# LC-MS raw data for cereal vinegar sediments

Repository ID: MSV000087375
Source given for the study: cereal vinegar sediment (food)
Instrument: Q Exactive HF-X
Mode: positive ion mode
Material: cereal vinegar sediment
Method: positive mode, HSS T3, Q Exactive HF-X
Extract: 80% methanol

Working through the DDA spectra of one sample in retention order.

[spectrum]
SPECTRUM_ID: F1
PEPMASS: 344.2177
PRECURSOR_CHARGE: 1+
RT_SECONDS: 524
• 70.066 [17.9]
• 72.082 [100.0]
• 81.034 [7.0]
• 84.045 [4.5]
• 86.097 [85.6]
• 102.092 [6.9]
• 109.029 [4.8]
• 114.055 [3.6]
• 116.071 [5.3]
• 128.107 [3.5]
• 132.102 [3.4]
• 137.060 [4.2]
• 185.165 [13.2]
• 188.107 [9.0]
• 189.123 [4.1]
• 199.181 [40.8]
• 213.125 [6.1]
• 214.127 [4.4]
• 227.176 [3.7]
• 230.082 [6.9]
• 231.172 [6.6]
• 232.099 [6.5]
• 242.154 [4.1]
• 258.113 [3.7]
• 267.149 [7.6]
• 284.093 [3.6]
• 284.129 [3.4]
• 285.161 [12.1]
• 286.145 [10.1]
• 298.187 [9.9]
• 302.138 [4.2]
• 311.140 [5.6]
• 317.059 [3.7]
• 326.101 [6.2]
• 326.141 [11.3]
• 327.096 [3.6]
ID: C16H30N3O5+; most likely C16H29N3O5 as [M+H]+. No structure assigned.
Fragment ions: 231.172: C11H23N2O3+ (C5H7NO2 lost); 213.125: C10H17N2O3+ (C6H13NO2 lost); 199.181: C11H23N2O+ (C5H7NO4 lost); 188.107: C12H14NO+ (C4H16N2O4 lost); 185.165: C10H21N2O+ (C6H9NO4 lost); 137.060: C8H9O2+; 116.071: C5H10NO2+; 109.029: C6H5O2+; 102.092: C5H12NO+; 86.097: C5H12N+; 84.045: C4H6NO+; 81.034: C5H5O+; 72.082: C4H10N+; 70.066: C4H8N+

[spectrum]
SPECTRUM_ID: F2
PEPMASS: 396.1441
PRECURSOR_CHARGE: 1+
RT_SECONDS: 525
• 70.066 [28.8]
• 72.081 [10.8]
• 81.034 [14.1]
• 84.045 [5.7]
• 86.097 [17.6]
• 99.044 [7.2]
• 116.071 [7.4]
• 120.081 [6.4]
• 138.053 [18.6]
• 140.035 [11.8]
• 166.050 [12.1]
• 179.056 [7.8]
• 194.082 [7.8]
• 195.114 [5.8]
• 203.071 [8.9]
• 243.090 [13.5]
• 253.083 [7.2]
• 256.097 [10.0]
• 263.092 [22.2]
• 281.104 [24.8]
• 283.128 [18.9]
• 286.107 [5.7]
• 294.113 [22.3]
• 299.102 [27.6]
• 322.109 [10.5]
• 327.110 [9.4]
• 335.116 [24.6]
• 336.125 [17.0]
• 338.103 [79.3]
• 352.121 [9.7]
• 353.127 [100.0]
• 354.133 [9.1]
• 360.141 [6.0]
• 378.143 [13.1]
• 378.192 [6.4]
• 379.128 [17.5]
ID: Ion C22H22NO6+; neutral C22H21NO6, RDBE 13; structure open.
Fragment ions: 353.127: C20H19NO5+•; 338.103: C19H16NO5+ (C3H6O lost); 336.125: C20H18NO4+ (C2H4O2 lost); 335.116: C20H17NO4+•; 322.109: C19H16NO4+ (C3H6O2 lost); 294.113: C18H16NO3+ (C4H6O3 lost); 281.104: C14H17O6+ (C8H5N lost); 263.092: C14H15O5+ (C8H7NO lost); 256.097: C15H14NO3+ (C7H8O3 lost); 243.090: C14H13NO3+•; 203.071: C12H11O3+ (C10H11NO3 lost); 194.082: C10H12NO3+; 179.056: C6H11O6+; 166.050: C8H8NO3+; 140.035: C6H6NO3+; 120.081: C8H10N+; 116.071: C5H10NO2+; 99.044: C5H7O2+; 86.097: C5H12N+; 84.045: C4H6NO+; 81.034: C5H5O+; 72.081: C4H10N+; 70.066: C4H8N+

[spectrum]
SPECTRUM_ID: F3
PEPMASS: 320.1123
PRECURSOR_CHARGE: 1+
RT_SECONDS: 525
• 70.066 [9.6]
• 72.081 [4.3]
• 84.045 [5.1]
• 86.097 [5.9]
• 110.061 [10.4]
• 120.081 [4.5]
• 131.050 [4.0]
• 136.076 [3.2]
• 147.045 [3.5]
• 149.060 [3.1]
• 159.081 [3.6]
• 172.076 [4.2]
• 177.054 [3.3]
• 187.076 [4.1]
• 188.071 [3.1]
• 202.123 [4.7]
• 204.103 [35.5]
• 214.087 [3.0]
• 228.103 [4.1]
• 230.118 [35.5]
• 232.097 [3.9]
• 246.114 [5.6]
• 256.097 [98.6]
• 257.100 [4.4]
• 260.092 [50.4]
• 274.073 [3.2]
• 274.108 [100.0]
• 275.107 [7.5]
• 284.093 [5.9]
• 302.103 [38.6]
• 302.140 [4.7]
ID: C16H18NO6+; most likely C16H17NO6 as [M+H]+. No structure assigned.
Fragment ions: 302.103: C16H16NO5+ (H2O lost); 284.093: C16H14NO4+ (2 H2O lost); 274.108: C15H16NO4+ (CH2O2 lost); 260.092: C14H14NO4+ (C2H4O2 lost); 256.097: C15H14NO3+ (CH2O2 + H2O lost); 246.114: C14H16NO3+ (C2H2O3 lost); 230.118: C14H16NO2+ (C2H2O4 lost); 228.103: C14H14NO2+ (C2H4O4 lost); 204.103: C12H14NO2+ (C4H4O4 lost); 202.123: C13H16NO+ (C3H2O5 lost); 187.076: C12H11O2+ (C4H7NO4 lost); 172.076: C11H10NO+ (C5H8O5 lost); 131.050: C9H7O+ (C7H11NO5 lost); 120.081: C8H10N+; 110.061: C6H8NO+; 86.097: C5H12N+; 84.045: C4H6NO+; 72.081: C4H10N+; 70.066: C4H8N+

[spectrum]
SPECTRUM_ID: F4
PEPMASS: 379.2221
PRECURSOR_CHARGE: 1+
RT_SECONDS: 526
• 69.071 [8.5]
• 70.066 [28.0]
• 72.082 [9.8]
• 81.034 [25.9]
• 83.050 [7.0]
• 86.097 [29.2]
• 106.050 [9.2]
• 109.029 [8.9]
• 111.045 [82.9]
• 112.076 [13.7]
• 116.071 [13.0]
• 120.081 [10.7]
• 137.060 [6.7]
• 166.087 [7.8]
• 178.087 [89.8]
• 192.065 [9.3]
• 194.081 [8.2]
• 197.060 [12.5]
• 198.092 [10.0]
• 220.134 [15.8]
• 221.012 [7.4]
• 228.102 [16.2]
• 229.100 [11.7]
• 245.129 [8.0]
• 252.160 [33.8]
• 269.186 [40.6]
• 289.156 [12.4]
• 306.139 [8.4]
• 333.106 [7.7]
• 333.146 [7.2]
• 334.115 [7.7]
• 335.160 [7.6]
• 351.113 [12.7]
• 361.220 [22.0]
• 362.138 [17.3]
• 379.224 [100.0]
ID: The ion is C20H31N2O5+.
Fragment ions: 379.224: precursor; 289.156: C16H21N2O3+ (C4H10O2 lost); 252.160: C14H22NO3+ (C6H9NO2 lost); 245.129: C14H17N2O2+ (C6H14O3 lost); 220.134: C13H18NO2+ (C7H13NO3 lost); 198.092: C13H12NO+ (C7H19NO4 lost); 197.060: C13H9O2+ (C7H22N2O3 lost); 194.081: C10H12NO3+ (C10H19NO2 lost); 178.087: C10H12NO2+; 166.087: C9H12NO2+; 137.060: C8H9O2+; 120.081: C8H10N+; 116.071: C5H10NO2+; 112.076: C6H10NO+; 111.045: C6H7O2+; 109.029: C6H5O2+; 106.050: C3H8NO3+; 86.097: C5H12N+; 83.050: C5H7O+; 81.034: C5H5O+; 72.082: C4H10N+; 70.066: C4H8N+; 69.071: C5H9+

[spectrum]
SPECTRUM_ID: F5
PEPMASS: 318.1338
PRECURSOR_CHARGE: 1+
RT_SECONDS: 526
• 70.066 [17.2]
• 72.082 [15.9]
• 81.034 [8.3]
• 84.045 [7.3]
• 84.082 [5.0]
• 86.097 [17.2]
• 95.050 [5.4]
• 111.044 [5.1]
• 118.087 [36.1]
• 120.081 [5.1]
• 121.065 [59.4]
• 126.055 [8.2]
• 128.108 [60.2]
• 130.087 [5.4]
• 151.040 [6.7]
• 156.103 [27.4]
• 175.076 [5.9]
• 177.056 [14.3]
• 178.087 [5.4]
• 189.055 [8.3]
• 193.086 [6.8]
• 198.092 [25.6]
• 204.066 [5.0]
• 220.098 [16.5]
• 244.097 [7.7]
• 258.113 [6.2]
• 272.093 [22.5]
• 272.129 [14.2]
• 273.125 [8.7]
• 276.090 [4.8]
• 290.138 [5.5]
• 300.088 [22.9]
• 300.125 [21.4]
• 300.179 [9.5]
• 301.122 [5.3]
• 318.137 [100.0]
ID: The ion is C17H20NO5+.
Fragment ions: 318.137: precursor; 300.125: C17H18NO4+ (H2O lost); 272.129: C16H18NO3+ (CH2O2 lost); 272.093: C15H14NO4+ (C2H6O lost); 258.113: C15H16NO3+ (C2H4O2 lost); 244.097: C14H14NO3+ (C3H6O2 lost); 220.098: C12H14NO3+ (C5H6O2 lost); 204.066: C11H10NO3+ (C6H10O2 lost); 198.092: C13H12NO+ (C4H8O4 lost); 193.086: C11H13O3+ (C6H7NO2 lost); 189.055: C11H9O3+ (C6H11NO2 lost); 178.087: C10H12NO2+ (C7H8O3 lost); 177.056: C10H9O3+ (C7H11NO2 lost); 175.076: C11H11O2+ (C6H9NO3 lost); 156.103: C8H14NO2+ (C9H6O3 lost); 151.040: C8H7O3+ (C9H13NO2 lost); 130.087: C6H12NO2+ (C11H8O3 lost); 128.108: C7H14NO+ (C10H6O4 lost); 126.055: C6H8NO2+ (C11H12O3 lost); 121.065: C8H9O+ (C9H11NO4 lost); 120.081: C8H10N+ (C9H10O5 lost); 118.087: C5H12NO2+; 111.044: C6H7O2+; 95.050: C6H7O+; 86.097: C5H12N+; 84.082: C5H10N+; 84.045: C4H6NO+; 81.034: C5H5O+; 72.082: C4H10N+; 70.066: C4H8N+
